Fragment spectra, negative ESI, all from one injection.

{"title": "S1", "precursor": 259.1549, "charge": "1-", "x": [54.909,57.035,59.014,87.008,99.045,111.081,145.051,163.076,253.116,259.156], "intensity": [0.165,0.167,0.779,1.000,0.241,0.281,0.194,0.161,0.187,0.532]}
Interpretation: Composition C13H23O5-; not identified further. (p = 1.00). tR 4.6 min. CE 30.
Peak formulas, by exact mass: 259.156: precursor | 163.076: C10H11O2- | 145.051: C6H9O4- | 111.081: C7H11O- | 99.045: C5H7O2- | 87.008: C3H3O3- | 59.014: C2H3O2- | 57.035: C3H5O-

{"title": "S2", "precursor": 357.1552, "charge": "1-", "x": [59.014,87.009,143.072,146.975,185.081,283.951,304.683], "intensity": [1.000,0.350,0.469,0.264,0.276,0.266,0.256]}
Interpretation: Composition C17H25O8-; not identified further. (p = 0.96). tR 4.6 min. CE 30.
Peak formulas, by exact mass: 185.081: C9H13O4- | 143.072: C7H11O3- | 87.009: C3H3O3- | 59.014: C2H3O2-

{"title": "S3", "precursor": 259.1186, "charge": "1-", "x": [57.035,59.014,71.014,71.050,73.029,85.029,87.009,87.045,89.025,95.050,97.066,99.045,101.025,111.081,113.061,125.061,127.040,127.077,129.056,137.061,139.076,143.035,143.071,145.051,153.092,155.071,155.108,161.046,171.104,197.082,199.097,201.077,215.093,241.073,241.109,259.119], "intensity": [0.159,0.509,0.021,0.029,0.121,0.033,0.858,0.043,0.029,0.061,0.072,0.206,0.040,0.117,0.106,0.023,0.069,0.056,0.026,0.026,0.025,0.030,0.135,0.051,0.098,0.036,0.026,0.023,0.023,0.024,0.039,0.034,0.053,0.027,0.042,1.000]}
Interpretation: Composition C12H19O6-; not identified further. (p = 1.00). tR 4.6 min. CE 30.
Peak formulas, by exact mass: 259.119: precursor | 241.109: C12H17O5- | 215.093: C10H15O5- | 199.097: C10H15O4- | 155.071: C8H11O3- | 153.092: C9H13O2- | 145.051: C6H9O4- | 143.071: C7H11O3- | 127.077: C7H11O2- | 127.040: C6H7O3- | 113.061: C6H9O2- | 111.081: C7H11O- | 101.025: C4H5O3- | 99.045: C5H7O2- | 97.066: C6H9O- | 95.050: C6H7O- | 87.045: C4H7O2- | 87.009: C3H3O3- | 73.029: C3H5O2- | 59.014: C2H3O2- | 57.035: C3H5O-

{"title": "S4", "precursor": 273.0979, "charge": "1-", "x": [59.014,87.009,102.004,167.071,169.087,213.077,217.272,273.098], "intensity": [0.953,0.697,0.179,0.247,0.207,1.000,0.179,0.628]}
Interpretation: Composition C12H17O7-; not identified further. (p = 0.99). tR 4.6 min. CE 30.
Peak formulas, by exact mass: 273.098: precursor | 213.077: C10H13O5- | 169.087: C9H13O3- | 167.071: C9H11O3- | 87.009: C3H3O3- | 59.014: C2H3O2-

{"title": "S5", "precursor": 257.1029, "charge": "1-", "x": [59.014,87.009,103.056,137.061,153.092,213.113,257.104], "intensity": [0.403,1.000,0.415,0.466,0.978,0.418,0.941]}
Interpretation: Composition C12H17O6-; not identified further. (p = 0.99). tR 4.6 min. CE 30.
Peak formulas, by exact mass: 257.104: precursor | 213.113: C11H17O4- | 153.092: C9H13O2- | 137.061: C8H9O2- | 103.056: C8H7- | 87.009: C3H3O3- | 59.014: C2H3O2-

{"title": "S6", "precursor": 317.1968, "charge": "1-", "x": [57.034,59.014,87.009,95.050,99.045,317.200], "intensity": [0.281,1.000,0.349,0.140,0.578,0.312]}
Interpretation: Composition C16H29O6-; not identified further. (p = 0.98). tR 4.6 min. CE 30.
Peak formulas, by exact mass: 317.200: precursor | 99.045: C5H7O2- | 95.050: C6H7O- | 87.009: C3H3O3- | 59.014: C2H3O2- | 57.034: C3H5O-

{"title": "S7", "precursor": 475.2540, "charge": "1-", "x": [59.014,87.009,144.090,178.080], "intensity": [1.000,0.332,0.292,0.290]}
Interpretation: Composition C23H39O10-; not identified further. This ion alone may not settle the call. (p = 0.94). tR 4.6 min. CE 30.
Peak formulas, by exact mass: 87.009: C3H3O3- | 59.014: C2H3O2-

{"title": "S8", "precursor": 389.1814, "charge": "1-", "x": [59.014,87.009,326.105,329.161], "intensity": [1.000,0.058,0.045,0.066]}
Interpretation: Composition C18H29O9-; not identified further. (p = 0.97). tR 4.6 min. CE 30.
Peak formulas, by exact mass: 329.161: C16H25O7- | 87.009: C3H3O3- | 59.014: C2H3O2-

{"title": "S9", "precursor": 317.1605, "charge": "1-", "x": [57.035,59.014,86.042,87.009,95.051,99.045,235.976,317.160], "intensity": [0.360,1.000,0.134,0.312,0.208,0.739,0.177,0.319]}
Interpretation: Composition C15H25O7-; not identified further. (p = 0.92). tR 4.6 min. CE 30.
Peak formulas, by exact mass: 317.160: precursor | 99.045: C5H7O2- | 95.051: C6H7O- | 87.009: C3H3O3- | 59.014: C2H3O2- | 57.035: C3H5O-

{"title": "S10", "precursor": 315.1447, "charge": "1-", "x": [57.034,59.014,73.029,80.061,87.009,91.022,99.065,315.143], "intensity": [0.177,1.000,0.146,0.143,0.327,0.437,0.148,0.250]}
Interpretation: Composition C15H23O7-; not identified further. This ion alone may not settle the call. (p = 0.91). tR 4.6 min. CE 30.
Peak formulas, by exact mass: 315.143: precursor | 87.009: C3H3O3- | 73.029: C3H5O2- | 59.014: C2H3O2- | 57.034: C3H5O-

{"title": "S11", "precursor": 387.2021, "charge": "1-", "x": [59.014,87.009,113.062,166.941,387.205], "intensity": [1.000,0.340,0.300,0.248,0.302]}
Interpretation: Composition C19H31O8-; not identified further. (p = 0.91). tR 4.6 min. CE 30.
Peak formulas, by exact mass: 387.205: precursor | 113.062: C6H9O2- | 87.009: C3H3O3- | 59.014: C2H3O2-

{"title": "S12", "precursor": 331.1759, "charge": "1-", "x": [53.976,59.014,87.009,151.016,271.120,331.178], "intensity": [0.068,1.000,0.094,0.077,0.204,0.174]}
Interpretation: Composition C16H27O7-; not identified further. (p = 0.98). tR 4.6 min. CE 30.
Peak formulas, by exact mass: 331.178: precursor | 87.009: C3H3O3- | 59.014: C2H3O2-

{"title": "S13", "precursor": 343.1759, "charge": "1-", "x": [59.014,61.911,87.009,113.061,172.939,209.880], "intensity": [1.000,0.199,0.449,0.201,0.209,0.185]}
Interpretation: Composition C17H27O7-; not identified further. (p = 0.99). tR 4.6 min. CE 30.
Peak formulas, by exact mass: 113.061: C6H9O2- | 87.009: C3H3O3- | 59.014: C2H3O2-

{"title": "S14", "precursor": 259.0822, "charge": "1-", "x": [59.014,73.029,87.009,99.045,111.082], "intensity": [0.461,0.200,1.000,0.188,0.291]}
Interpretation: Composition C11H15O7-; not identified further. (p = 0.99). tR 4.6 min. CE 30.
Peak formulas, by exact mass: 111.082: C7H11O- | 99.045: C5H7O2- | 87.009: C3H3O3- | 73.029: C3H5O2- | 59.014: C2H3O2-

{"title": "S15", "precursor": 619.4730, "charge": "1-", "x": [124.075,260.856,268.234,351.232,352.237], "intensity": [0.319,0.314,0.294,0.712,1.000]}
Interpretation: No confident match or formula. tR 4.6 min. CE 30.

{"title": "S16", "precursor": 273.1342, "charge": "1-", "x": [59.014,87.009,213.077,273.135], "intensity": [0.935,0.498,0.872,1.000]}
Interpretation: Composition C13H21O6-; not identified further. (p = 0.99). tR 4.7 min. CE 30.
Peak formulas, by exact mass: 273.135: precursor | 213.077: C10H13O5- | 87.009: C3H3O3- | 59.014: C2H3O2-

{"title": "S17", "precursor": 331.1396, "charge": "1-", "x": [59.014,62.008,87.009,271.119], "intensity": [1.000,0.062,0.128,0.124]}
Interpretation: Composition C15H23O8-; not identified further. (p = 0.99). tR 4.7 min. CE 30.
Peak formulas, by exact mass: 271.119: C13H19O6- | 87.009: C3H3O3- | 59.014: C2H3O2-

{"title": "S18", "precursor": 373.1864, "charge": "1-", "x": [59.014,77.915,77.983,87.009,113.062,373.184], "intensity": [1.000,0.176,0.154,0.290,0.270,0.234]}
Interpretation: Composition C18H29O8-; not identified further. (p = 0.91). tR 4.7 min. CE 30.
Peak formulas, by exact mass: 373.184: precursor | 113.062: C6H9O2- | 87.009: C3H3O3- | 59.014: C2H3O2-

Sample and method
Organism: Caenorhabditis elegans
Instrument: Thermo Orbitrap ID-X Tribrid
Method: negative mode lipidomics, C18
Genotype: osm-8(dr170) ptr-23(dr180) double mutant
Material: whole worms (day 1 adults)
Time: day 1 adult
Medium: NGM plates with OP50, 51 mM NaCl
This injection: sample source: C.Elegans tissue
Study: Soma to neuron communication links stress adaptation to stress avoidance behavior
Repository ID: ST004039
